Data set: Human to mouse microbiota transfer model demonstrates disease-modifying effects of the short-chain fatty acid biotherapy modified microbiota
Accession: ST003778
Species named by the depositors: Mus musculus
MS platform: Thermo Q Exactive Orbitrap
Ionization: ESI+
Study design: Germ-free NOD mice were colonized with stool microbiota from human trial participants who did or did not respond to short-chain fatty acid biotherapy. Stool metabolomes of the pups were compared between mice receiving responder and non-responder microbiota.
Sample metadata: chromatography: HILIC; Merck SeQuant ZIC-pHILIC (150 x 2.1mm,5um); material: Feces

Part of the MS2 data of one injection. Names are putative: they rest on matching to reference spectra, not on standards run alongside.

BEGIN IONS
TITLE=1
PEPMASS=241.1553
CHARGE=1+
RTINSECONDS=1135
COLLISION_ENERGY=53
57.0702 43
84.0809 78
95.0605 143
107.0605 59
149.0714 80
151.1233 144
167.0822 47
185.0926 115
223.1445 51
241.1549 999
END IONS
Composition C12H21N2O3+; not identified further.
Fragment ions: m/z 241.1549 precursor; m/z 223.1445 C12H19N2O2+ (loss of H2O); m/z 185.0926 C8H13N2O3+ (loss of C4H8); m/z 167.0822 C8H11N2O2+ (loss of C4H10O); m/z 151.1233 C9H15N2+ (loss of C3H6O3); m/z 107.0605 C6H7N2+; m/z 95.0605 C5H7N2+; m/z 84.0809 C5H10N+; m/z 57.0702 C4H9+

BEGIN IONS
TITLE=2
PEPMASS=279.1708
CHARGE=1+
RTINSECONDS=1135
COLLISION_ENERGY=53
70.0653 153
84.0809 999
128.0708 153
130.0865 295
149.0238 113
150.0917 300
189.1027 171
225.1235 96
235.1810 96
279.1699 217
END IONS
Composition C15H23N2O3+; not identified further.
Fragment ions: m/z 279.1699 precursor; m/z 235.1810 C14H23N2O+ (loss of CO2); m/z 225.1235 C11H17N2O3+ (loss of C4H6); m/z 189.1027 C11H13N2O+ (loss of C4H10O2); m/z 150.0917 C9H12NO+; m/z 149.0238 C8H5O3+; m/z 130.0865 C6H12NO2+; m/z 128.0708 C6H10NO2+; m/z 84.0809 C5H10N+; m/z 70.0653 C4H8N+

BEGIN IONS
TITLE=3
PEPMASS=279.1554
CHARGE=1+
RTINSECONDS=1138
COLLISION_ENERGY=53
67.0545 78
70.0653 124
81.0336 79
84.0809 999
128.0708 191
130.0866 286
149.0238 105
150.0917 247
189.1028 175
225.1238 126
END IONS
Composition C11H23N2O6+; not identified further. Likely class: Carboxylic acids and derivatives.
Fragment ions: m/z 225.1238 C11H17N2O3+ (loss of 3 H2O); m/z 189.1028 C11H13N2O+ (loss of H10O5); m/z 150.0917 C9H12NO+; m/z 149.0238 C8H5O3+; m/z 130.0866 C6H12NO2+; m/z 128.0708 C6H10NO2+; m/z 84.0809 C5H10N+; m/z 81.0336 C5H5O+; m/z 70.0653 C4H8N+; m/z 67.0545 C5H7+
Candidates for C11H22N2O6 [M+H]+, with the chance of each: NC(CCCCNCC(=O)C(O)C(O)CO)C(=O)O: 20%; not listed: 80%

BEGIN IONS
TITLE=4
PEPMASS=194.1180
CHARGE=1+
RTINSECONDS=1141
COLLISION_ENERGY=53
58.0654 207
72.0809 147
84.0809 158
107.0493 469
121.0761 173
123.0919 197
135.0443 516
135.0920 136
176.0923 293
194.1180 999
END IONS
Composition C11H16NO2+; not identified further.
Fragment ions: m/z 194.1180 precursor; m/z 135.0443 C8H7O2+ (loss of C3H9N); m/z 107.0493 C7H7O+ (loss of C4H9NO); m/z 84.0809 C5H10N+; m/z 72.0809 C4H10N+; m/z 58.0654 C3H8N+

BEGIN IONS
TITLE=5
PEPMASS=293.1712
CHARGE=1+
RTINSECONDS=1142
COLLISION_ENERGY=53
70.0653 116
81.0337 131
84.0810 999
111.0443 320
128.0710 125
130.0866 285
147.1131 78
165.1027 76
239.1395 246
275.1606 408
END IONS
Likely formula C12H24N2O6 ([M+H]+, ion C12H25N2O6+).
Fragment ions: m/z 275.1606 C12H23N2O5+ (loss of H2O); m/z 239.1395 C12H19N2O3+ (loss of 3 H2O); m/z 165.1027 C9H13N2O+; m/z 147.1131 C6H15N2O2+; m/z 130.0866 C6H12NO2+; m/z 128.0710 C6H10NO2+; m/z 111.0443 C6H7O2+; m/z 84.0810 C5H10N+; m/z 81.0337 C5H5O+; m/z 70.0653 C4H8N+

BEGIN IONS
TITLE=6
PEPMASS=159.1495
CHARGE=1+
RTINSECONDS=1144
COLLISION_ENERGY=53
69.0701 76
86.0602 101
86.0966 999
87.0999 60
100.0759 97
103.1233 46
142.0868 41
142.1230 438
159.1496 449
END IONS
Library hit: C3:0 Cadaverine; C8H18N2O; [M+H]+; CCC(=O)NCCCCCN. Isomers are not excluded.
Fragment ions: m/z 159.1496 precursor; m/z 142.1230 C8H16NO+ (loss of NH3); m/z 103.1233 C5H15N2+ (piece *NCCCCCN); m/z 100.0759 C5H10NO+ (piece *CCNC(=O)CC); m/z 86.0966 C5H12N+ (piece *CCCCCN); m/z 86.0602 C4H8NO+ (piece *CNC(=O)CC); m/z 69.0701 C5H9+ (loss of C3H10N2O)

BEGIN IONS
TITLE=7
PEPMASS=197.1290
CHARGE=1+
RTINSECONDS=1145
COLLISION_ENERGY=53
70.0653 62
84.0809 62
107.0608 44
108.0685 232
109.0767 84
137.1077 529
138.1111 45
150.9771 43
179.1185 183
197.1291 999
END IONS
Composition C10H17N2O2+; not identified further.
Fragment ions: m/z 197.1291 precursor; m/z 179.1185 C10H15N2O+ (loss of H2O); m/z 137.1077 C8H13N2+ (loss of C2H4O2); m/z 109.0767 C6H9N2+ (loss of C4H8O2); m/z 108.0685 C6H8N2+•; m/z 107.0608 C6H7N2+ (loss of C4H10O2); m/z 84.0809 C5H10N+; m/z 70.0653 C4H8N+

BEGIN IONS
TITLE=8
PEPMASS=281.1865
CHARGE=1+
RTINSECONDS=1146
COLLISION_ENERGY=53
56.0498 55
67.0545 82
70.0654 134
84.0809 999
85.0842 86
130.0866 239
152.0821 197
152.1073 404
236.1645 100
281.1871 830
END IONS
Composition C15H25N2O3+; not identified further.
Fragment ions: m/z 281.1871 precursor; m/z 236.1645 C14H22NO2+ (loss of CH3NO); m/z 152.1073 C9H14NO+; m/z 130.0866 C6H12NO2+; m/z 84.0809 C5H10N+; m/z 70.0654 C4H8N+; m/z 67.0545 C5H7+; m/z 56.0498 C3H6N+

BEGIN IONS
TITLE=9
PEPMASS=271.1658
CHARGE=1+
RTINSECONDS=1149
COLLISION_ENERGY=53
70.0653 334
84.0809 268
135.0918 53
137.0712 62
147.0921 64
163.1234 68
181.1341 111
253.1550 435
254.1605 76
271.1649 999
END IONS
Tentative composition C13H23N2O4+.
Fragment ions: m/z 271.1649 precursor; m/z 253.1550 C13H21N2O3+ (loss of H2O); m/z 181.1341 C10H17N2O+ (loss of C3H6O3); m/z 163.1234 C10H15N2+; m/z 147.0921 C9H11N2+; m/z 137.0712 C7H9N2O+; m/z 135.0918 C8H11N2+; m/z 84.0809 C5H10N+; m/z 70.0653 C4H8N+

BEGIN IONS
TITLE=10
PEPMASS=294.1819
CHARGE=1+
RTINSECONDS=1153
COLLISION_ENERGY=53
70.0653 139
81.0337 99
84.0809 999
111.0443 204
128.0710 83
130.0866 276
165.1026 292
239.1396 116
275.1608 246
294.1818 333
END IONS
Composition C15H24N3O3+; not identified further.
Fragment ions: m/z 294.1818 precursor; m/z 239.1396 C12H19N2O3+ (loss of C3H5N); m/z 165.1026 C9H13N2O+; m/z 130.0866 C6H12NO2+; m/z 128.0710 C6H10NO2+; m/z 111.0443 C6H7O2+; m/z 84.0809 C5H10N+; m/z 81.0337 C5H5O+; m/z 70.0653 C4H8N+

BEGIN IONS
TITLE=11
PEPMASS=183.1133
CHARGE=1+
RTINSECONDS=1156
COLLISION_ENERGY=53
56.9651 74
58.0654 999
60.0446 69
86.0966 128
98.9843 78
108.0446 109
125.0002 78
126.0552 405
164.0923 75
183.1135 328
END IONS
Composition C9H15N2O2+; not identified further. Possibly formed in the source.
Fragment ions: m/z 183.1135 precursor; m/z 126.0552 C6H8NO2+ (loss of C3H7N); m/z 108.0446 C6H6NO+ (loss of C3H9NO); m/z 86.0966 C5H12N+ (loss of C4H3NO2); m/z 60.0446 C2H6NO+; m/z 58.0654 C3H8N+

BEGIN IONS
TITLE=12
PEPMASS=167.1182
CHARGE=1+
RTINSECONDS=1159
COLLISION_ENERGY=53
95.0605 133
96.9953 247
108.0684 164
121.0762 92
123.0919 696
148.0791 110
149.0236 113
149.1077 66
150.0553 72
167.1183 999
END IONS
Composition C9H15N2O+; not identified further.
Fragment ions: m/z 167.1183 precursor; m/z 149.1077 C9H13N2+ (loss of H2O); m/z 123.0919 C7H11N2+ (loss of C2H4O); m/z 121.0762 C7H9N2+ (loss of C2H6O); m/z 108.0684 C6H8N2+•; m/z 95.0605 C5H7N2+ (loss of C4H8O)

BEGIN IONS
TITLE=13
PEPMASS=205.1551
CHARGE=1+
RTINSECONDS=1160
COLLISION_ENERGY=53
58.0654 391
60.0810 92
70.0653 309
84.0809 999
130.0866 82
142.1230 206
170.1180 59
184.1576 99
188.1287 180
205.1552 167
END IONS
Likely formula C9H20N2O3 ([M+H]+, ion C9H21N2O3+).
Fragment ions: m/z 205.1552 precursor; m/z 188.1287 C9H18NO3+ (loss of NH3); m/z 170.1180 C9H16NO2+ (loss of H2O + NH3); m/z 142.1230 C8H16NO+ (loss of CH5NO2); m/z 130.0866 C6H12NO2+ (loss of C3H9NO); m/z 84.0809 C5H10N+; m/z 70.0653 C4H8N+; m/z 60.0810 C3H10N+; m/z 58.0654 C3H8N+
Candidates for C9H20N2O3 [M+H]+, with the chance of each: 6-amino-2-(2-hydroxypropylamino)hexanoic acid, CC(O)CNC(CCCCN)C(=O)O: 14%; CC(O)CNCCCCC(N)C(=O)O (in silico): 9%; 2-amino-6-(1-hydroxypropan-2-ylamino)hexanoic acid, CC(CO)NCCCCC(N)C(=O)O: 8%; CC(CO)NC(CCCCN)C(=O)O: 5%; not listed: 64%

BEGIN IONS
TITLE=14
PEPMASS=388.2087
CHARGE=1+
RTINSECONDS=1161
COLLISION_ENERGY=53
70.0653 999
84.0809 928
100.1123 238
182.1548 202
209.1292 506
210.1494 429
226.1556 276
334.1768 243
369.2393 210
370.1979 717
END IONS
Ion C17H30N3O7+; neutral C17H29N3O7, RDBE 5; structure open.
Fragment ions: m/z 370.1979 C17H28N3O6+ (loss of H2O); m/z 334.1768 C17H24N3O4+ (loss of 3 H2O); m/z 226.1556 C11H20N3O2+; m/z 210.1494 C12H20NO2+; m/z 209.1292 C11H17N2O2+; m/z 182.1548 C11H20NO+; m/z 100.1123 C6H14N+; m/z 84.0809 C5H10N+; m/z 70.0653 C4H8N+

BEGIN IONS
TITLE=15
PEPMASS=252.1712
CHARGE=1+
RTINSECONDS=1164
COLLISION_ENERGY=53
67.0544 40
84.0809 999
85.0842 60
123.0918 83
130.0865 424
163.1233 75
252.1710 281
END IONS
Likely formula C13H22N3O2 ([M]+, ion C13H22N3O2+).
Fragment ions: m/z 252.1710 precursor; m/z 163.1233 C10H15N2+ (loss of C3H7NO2); m/z 130.0865 C6H12NO2+; m/z 123.0918 C7H11N2+; m/z 84.0809 C5H10N+; m/z 67.0544 C5H7+
Candidates for C13H22N3O2 [M]+, with the chance of each: CN(C)c1cc[n+](CCCCC(N)C(=O)O)cc1 (in silico): 20%; not listed: 80%

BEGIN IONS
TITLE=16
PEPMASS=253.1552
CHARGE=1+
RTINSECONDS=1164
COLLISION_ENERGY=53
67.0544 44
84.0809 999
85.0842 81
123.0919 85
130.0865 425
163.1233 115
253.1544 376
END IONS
Likely formula C13H20N2O3 ([M+H]+, ion C13H21N2O3+). Likely class: Carboxylic acids and derivatives.
Fragment ions: m/z 253.1544 precursor; m/z 163.1233 C10H15N2+ (loss of C3H6O3); m/z 130.0865 C6H12NO2+; m/z 123.0919 C7H11N2+; m/z 84.0809 C5H10N+; m/z 67.0544 C5H7+

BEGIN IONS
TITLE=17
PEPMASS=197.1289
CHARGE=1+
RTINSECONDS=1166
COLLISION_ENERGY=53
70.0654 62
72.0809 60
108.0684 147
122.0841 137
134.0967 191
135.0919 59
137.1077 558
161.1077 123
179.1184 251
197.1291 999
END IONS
Composition C10H17N2O2+; not identified further.
Fragment ions: m/z 197.1291 precursor; m/z 179.1184 C10H15N2O+ (loss of H2O); m/z 161.1077 C10H13N2+ (loss of 2 H2O); m/z 137.1077 C8H13N2+ (loss of C2H4O2); m/z 135.0919 C8H11N2+ (loss of C2H6O2); m/z 134.0967 C9H12N+ (loss of CH5NO2); m/z 122.0841 C7H10N2+•; m/z 108.0684 C6H8N2+•; m/z 72.0809 C4H10N+; m/z 70.0654 C4H8N+

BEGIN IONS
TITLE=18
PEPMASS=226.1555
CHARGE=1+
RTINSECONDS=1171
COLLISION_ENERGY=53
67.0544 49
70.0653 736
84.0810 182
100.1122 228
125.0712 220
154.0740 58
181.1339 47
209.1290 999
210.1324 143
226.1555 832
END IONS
Likely formula C11H19N3O2 ([M+H]+, ion C11H20N3O2+).
Fragment ions: m/z 226.1555 precursor; m/z 209.1290 C11H17N2O2+ (loss of NH3); m/z 181.1339 C10H17N2O+ (loss of CH3NO); m/z 125.0712 C6H9N2O+; m/z 100.1122 C6H14N+; m/z 84.0810 C5H10N+; m/z 70.0653 C4H8N+; m/z 67.0544 C5H7+
Candidates for C11H19N3O2 [M+H]+, with the chance of each: NCCCCC1NC(=O)C2CCCN2C1=O: 30%; not listed: 70%

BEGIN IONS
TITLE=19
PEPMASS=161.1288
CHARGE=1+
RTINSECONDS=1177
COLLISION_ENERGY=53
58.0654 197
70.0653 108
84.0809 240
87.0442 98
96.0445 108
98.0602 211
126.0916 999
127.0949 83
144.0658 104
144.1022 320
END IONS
Composition C7H17N2O2+; not identified further.
Fragment ions: m/z 144.1022 C7H14NO2+ (loss of NH3); m/z 126.0916 C7H12NO+ (loss of H2O + NH3); m/z 98.0602 C5H8NO+ (loss of C2H9NO); m/z 87.0442 C4H7O2+ (loss of C3H10N2); m/z 84.0809 C5H10N+ (loss of C2H7NO2); m/z 70.0653 C4H8N+ (loss of C3H9NO2); m/z 58.0654 C3H8N+

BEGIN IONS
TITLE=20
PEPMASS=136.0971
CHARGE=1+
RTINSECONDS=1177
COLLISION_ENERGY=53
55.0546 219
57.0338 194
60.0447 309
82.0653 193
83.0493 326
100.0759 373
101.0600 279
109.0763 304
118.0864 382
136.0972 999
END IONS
Likely formula C5H13NO3 ([M+H]+, ion C5H14NO3+).
Fragment ions: m/z 136.0972 precursor; m/z 118.0864 C5H12NO2+ (loss of H2O); m/z 101.0600 C5H9O2+ (loss of H2O + NH3); m/z 100.0759 C5H10NO+ (loss of 2 H2O); m/z 83.0493 C5H7O+ (loss of 2 H2O + NH3); m/z 82.0653 C5H8N+ (loss of 3 H2O); m/z 60.0447 C2H6NO+ (loss of C3H8O2); m/z 57.0338 C3H5O+ (loss of C2H9NO2); m/z 55.0546 C4H7+ (loss of CH7NO3)

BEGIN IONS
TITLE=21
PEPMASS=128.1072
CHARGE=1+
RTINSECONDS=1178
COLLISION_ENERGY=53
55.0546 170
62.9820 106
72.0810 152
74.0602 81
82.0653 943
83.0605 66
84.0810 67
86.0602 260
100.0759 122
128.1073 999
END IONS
Composition C7H14NO+; not identified further. Possibly formed in the source.
Fragment ions: m/z 128.1073 precursor; m/z 100.0759 C5H10NO+ (loss of C2H4); m/z 86.0602 C4H8NO+ (loss of C3H6); m/z 84.0810 C5H10N+ (loss of C2H4O); m/z 82.0653 C5H8N+ (loss of C2H6O); m/z 74.0602 C3H8NO+ (loss of C4H6); m/z 72.0810 C4H10N+ (loss of C3H4O); m/z 55.0546 C4H7+ (loss of C3H7NO)

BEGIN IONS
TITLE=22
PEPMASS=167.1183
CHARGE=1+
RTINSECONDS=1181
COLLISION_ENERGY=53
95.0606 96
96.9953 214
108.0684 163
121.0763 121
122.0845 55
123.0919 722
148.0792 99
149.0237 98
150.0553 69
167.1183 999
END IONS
Composition C9H15N2O+; not identified further.
Fragment ions: m/z 167.1183 precursor; m/z 123.0919 C7H11N2+ (loss of C2H4O); m/z 121.0763 C7H9N2+ (loss of C2H6O); m/z 108.0684 C6H8N2+•; m/z 95.0606 C5H7N2+ (loss of C4H8O)

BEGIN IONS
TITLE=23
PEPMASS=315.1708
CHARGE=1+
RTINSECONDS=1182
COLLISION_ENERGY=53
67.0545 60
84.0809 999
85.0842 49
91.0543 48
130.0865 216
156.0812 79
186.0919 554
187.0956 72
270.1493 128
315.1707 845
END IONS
Composition C18H23N2O3+; not identified further.
Fragment ions: m/z 315.1707 precursor; m/z 270.1493 C17H20NO2+ (loss of CH3NO); m/z 186.0919 C12H12NO+; m/z 156.0812 C11H10N+; m/z 130.0865 C6H12NO2+; m/z 91.0543 C7H7+; m/z 84.0809 C5H10N+; m/z 67.0545 C5H7+

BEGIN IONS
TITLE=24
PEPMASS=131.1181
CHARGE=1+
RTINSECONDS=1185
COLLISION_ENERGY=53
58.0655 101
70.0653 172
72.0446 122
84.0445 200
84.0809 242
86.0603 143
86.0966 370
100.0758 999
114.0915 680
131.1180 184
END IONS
Likely formula C6H14N2O ([M+H]+, ion C6H15N2O+).
Fragment ions: m/z 131.1180 precursor; m/z 114.0915 C6H12NO+ (loss of NH3); m/z 100.0758 C5H10NO+ (loss of CH5N); m/z 86.0966 C5H12N+ (loss of CH3NO); m/z 86.0603 C4H8NO+ (loss of C2H7N); m/z 84.0809 C5H10N+ (loss of CH5NO); m/z 72.0446 C3H6NO+ (loss of C3H9N); m/z 70.0653 C4H8N+ (loss of C2H7NO); m/z 58.0655 C3H8N+ (loss of C3H7NO)
Candidates for C6H14N2O [M+H]+, with the chance of each: N-acetylputrescine, CC(=O)NCCCCN: 17%; N-(3-aminopropyl)-N-methylacetamide, CC(=O)N(C)CCCN: 5%; not listed: 78%

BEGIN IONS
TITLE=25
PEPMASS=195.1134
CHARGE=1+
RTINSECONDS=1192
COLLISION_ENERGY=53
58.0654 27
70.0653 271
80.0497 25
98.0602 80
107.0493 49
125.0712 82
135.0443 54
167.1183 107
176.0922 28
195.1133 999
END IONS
Composition C10H15N2O2+; not identified further.
Fragment ions: m/z 195.1133 precursor; m/z 167.1183 C9H15N2O+ (loss of CO); m/z 135.0443 C8H7O2+ (loss of C2H8N2); m/z 125.0712 C6H9N2O+ (loss of C4H6O); m/z 107.0493 C7H7O+ (loss of C3H8N2O); m/z 98.0602 C5H8NO+ (loss of C5H7NO); m/z 80.0497 C5H6N+; m/z 70.0653 C4H8N+; m/z 58.0654 C3H8N+
Candidates for C10H14N2O2 [M+H]+, with the chance of each: O=C1C2CCCN2C(=O)C2CCCN12: 46%; C=CCC1NC(=O)C2CCCN2C1=O: 9%; 3,6-bis(prop-2-enyl)piperazine-2,5-dione, C=CCC1NC(=O)C(CC=C)NC1=O: 3%; not listed: 42%

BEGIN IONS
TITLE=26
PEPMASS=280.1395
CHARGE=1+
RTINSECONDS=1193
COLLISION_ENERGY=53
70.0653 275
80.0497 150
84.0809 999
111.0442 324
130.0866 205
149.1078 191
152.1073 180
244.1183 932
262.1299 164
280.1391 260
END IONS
Likely formula C11H21NO7 ([M+H]+, ion C11H22NO7+).
Fragment ions: m/z 280.1391 precursor; m/z 262.1299 C11H20NO6+ (loss of H2O); m/z 244.1183 C11H18NO5+ (loss of 2 H2O); m/z 152.1073 C9H14NO+; m/z 130.0866 C6H12NO2+; m/z 111.0442 C6H7O2+; m/z 84.0809 C5H10N+; m/z 80.0497 C5H6N+; m/z 70.0653 C4H8N+

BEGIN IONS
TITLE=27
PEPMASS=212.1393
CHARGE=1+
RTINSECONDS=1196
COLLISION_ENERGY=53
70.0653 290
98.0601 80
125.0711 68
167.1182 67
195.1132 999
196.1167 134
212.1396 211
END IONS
Composition C10H18N3O2+; not identified further. Likely class: Carboxylic acids and derivatives.
Fragment ions: m/z 212.1396 precursor; m/z 195.1132 C10H15N2O2+ (loss of NH3); m/z 167.1182 C9H15N2O+ (loss of CH3NO); m/z 125.0711 C6H9N2O+ (loss of C4H9NO); m/z 98.0601 C5H8NO+; m/z 70.0653 C4H8N+
Candidates, with the chance of each: O=C1C2CCCN2C(=O)C2CCCN12 as [M+NH4]+: 17%; NCCCC1NC(=O)C2CCCN2C1=O as [M+H]+: 4%; not listed: 79%

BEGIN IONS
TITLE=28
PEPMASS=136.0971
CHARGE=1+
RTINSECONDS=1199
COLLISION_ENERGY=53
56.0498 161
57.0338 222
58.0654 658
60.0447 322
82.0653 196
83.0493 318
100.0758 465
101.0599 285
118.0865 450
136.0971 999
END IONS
Likely formula C5H13NO3 ([M+H]+, ion C5H14NO3+).
Fragment ions: m/z 136.0971 precursor; m/z 118.0865 C5H12NO2+ (loss of H2O); m/z 101.0599 C5H9O2+ (loss of H2O + NH3); m/z 100.0758 C5H10NO+ (loss of 2 H2O); m/z 83.0493 C5H7O+ (loss of 2 H2O + NH3); m/z 82.0653 C5H8N+ (loss of 3 H2O); m/z 60.0447 C2H6NO+ (loss of C3H8O2); m/z 58.0654 C3H8N+ (loss of C2H6O3); m/z 57.0338 C3H5O+ (loss of C2H9NO2); m/z 56.0498 C3H6N+ (loss of C2H8O3)

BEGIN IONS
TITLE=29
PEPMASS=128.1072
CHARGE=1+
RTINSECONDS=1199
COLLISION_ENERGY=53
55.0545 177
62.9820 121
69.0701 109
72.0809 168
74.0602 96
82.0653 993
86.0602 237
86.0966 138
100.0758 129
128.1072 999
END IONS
Composition C7H14NO+; not identified further.
Fragment ions: m/z 128.1072 precursor; m/z 100.0758 C5H10NO+ (loss of C2H4); m/z 86.0966 C5H12N+ (loss of C2H2O); m/z 86.0602 C4H8NO+ (loss of C3H6); m/z 82.0653 C5H8N+ (loss of C2H6O); m/z 74.0602 C3H8NO+ (loss of C4H6); m/z 72.0809 C4H10N+ (loss of C3H4O); m/z 69.0701 C5H9+ (loss of C2H5NO); m/z 55.0545 C4H7+ (loss of C3H7NO)

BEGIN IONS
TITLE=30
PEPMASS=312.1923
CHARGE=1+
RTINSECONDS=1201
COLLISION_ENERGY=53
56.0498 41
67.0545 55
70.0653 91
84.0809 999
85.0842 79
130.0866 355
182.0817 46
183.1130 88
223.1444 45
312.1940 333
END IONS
Tentative composition C15H26N3O4+.
Fragment ions: m/z 312.1940 precursor; m/z 223.1444 C12H19N2O2+ (loss of C3H7NO2); m/z 183.1130 C9H15N2O2+; m/z 182.0817 C9H12NO3+; m/z 130.0866 C6H12NO2+; m/z 84.0809 C5H10N+; m/z 70.0653 C4H8N+; m/z 67.0545 C5H7+; m/z 56.0498 C3H6N+

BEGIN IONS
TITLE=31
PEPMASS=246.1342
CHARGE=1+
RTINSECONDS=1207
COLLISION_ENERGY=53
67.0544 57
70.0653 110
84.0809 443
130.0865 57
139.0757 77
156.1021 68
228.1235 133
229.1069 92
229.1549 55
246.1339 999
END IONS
Composition C11H20NO5+; not identified further.
Fragment ions: m/z 246.1339 precursor; m/z 229.1069 C11H17O5+ (loss of NH3); m/z 228.1235 C11H18NO4+ (loss of H2O); m/z 156.1021 C8H14NO2+ (loss of C3H6O3); m/z 139.0757 C8H11O2+; m/z 130.0865 C6H12NO2+; m/z 84.0809 C5H10N+; m/z 70.0653 C4H8N+; m/z 67.0544 C5H7+

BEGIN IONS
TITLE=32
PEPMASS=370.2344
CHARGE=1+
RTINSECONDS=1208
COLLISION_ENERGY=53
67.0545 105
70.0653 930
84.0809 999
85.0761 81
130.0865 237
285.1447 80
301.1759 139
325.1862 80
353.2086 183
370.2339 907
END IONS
Best formula C18H31N3O5 as [M+H]+; not identified further.
Fragment ions: m/z 370.2339 precursor; m/z 353.2086 C18H29N2O5+ (loss of NH3); m/z 301.1759 C14H25N2O5+ (loss of C4H7N); m/z 285.1447 C13H21N2O5+ (loss of C5H11N); m/z 130.0865 C6H12NO2+; m/z 85.0761 C4H9N2+; m/z 84.0809 C5H10N+; m/z 70.0653 C4H8N+; m/z 67.0545 C5H7+

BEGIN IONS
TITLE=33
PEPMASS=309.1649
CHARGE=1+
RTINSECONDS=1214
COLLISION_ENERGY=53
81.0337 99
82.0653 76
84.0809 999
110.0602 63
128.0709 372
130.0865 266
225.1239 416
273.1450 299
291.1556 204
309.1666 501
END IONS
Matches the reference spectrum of fructosyl-lysine. Formula C12H24N2O7, ion [M+H]+, structure NC(CCCCNCC(=O)C(O)C(O)C(O)CO)C(=O)O. Regioisomers cannot be ruled out by MS2.
Fragment ions: m/z 309.1666 precursor; m/z 291.1556 C12H23N2O6+ (loss of H2O); m/z 273.1450 C12H21N2O5+ (loss of 2 H2O); m/z 225.1239 C11H17N2O3+ (loss of CH8O4); m/z 130.0865 C6H12NO2+ (piece *CCCCC(N)C(=O)O); m/z 128.0709 C6H10NO2+; m/z 110.0602 C6H8NO+; m/z 84.0809 C5H10N+; m/z 82.0653 C5H8N+; m/z 81.0337 C5H5O+

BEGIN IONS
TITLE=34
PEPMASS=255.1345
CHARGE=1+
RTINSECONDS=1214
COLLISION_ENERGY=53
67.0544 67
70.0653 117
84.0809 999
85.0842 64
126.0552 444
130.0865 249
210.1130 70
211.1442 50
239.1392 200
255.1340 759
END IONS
Composition C12H19N2O4+; not identified further. Likely class: Carboxylic acids and derivatives.
Fragment ions: m/z 255.1340 precursor; m/z 211.1442 C11H19N2O2+ (loss of CO2); m/z 210.1130 C11H16NO3+ (loss of CH3NO); m/z 130.0865 C6H12NO2+; m/z 126.0552 C6H8NO2+; m/z 84.0809 C5H10N+; m/z 70.0653 C4H8N+; m/z 67.0544 C5H7+
Candidates, with the chance of each: NC(CCCC[n+]1cc(O)cc(CO)c1)C(=O)O as [M]+: 12%; Pyridosine, Cc1cc(=O)c(O)cn1CCCCC(N)C(=O)O as [M+H]+: 10%; Cc1c(O)c(=O)ccn1CCCCC(N)C(=O)O as [M+H]+: 4%; not listed: 74%

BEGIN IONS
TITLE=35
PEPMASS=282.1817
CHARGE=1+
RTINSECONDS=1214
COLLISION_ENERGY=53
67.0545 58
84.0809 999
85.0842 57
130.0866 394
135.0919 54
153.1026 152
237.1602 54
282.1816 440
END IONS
Composition C14H24N3O3+; not identified further.
Fragment ions: m/z 282.1816 precursor; m/z 237.1602 C13H21N2O2+ (loss of CH3NO); m/z 153.1026 C8H13N2O+; m/z 135.0919 C8H11N2+; m/z 130.0866 C6H12NO2+; m/z 84.0809 C5H10N+; m/z 67.0545 C5H7+

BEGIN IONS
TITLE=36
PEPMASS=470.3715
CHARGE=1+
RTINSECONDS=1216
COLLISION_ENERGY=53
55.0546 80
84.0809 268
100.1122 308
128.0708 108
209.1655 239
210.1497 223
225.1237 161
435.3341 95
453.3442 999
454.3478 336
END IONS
Composition C24H48N5O4+; not identified further. This ion alone may not settle the call.
Fragment ions: m/z 453.3442 C24H45N4O4+ (loss of NH3); m/z 435.3341 C24H43N4O3+ (loss of H2O + NH3); m/z 225.1237 C11H17N2O3+; m/z 210.1497 C12H20NO2+; m/z 209.1655 C12H21N2O+; m/z 128.0708 C6H10NO2+; m/z 100.1122 C6H14N+; m/z 84.0809 C5H10N+; m/z 55.0546 C4H7+

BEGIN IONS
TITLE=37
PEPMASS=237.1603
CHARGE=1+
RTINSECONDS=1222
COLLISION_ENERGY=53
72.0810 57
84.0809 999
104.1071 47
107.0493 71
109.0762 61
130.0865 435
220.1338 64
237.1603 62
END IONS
Composition C13H21N2O2+; not identified further.
Fragment ions: m/z 237.1603 precursor; m/z 220.1338 C13H18NO2+ (loss of NH3); m/z 130.0865 C6H12NO2+; m/z 109.0762 C6H9N2+; m/z 107.0493 C7H7O+; m/z 104.1071 C5H14NO+; m/z 84.0809 C5H10N+; m/z 72.0810 C4H10N+

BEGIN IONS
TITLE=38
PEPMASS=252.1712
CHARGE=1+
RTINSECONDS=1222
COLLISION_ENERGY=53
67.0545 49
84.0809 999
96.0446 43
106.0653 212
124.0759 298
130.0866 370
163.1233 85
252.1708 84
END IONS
Likely formula C13H22N3O2 ([M]+, ion C13H22N3O2+). Likely class: Carboxylic acids and derivatives.
Fragment ions: m/z 252.1708 precursor; m/z 163.1233 C10H15N2+ (loss of C3H7NO2); m/z 130.0866 C6H12NO2+; m/z 124.0759 C7H10NO+; m/z 106.0653 C7H8N+; m/z 96.0446 C5H6NO+; m/z 84.0809 C5H10N+; m/z 67.0545 C5H7+
Candidates for C13H22N3O2 [M]+, with the chance of each: CN(C)c1cc[n+](CCCCC(N)C(=O)O)cc1 (in silico): 20%; not listed: 80%
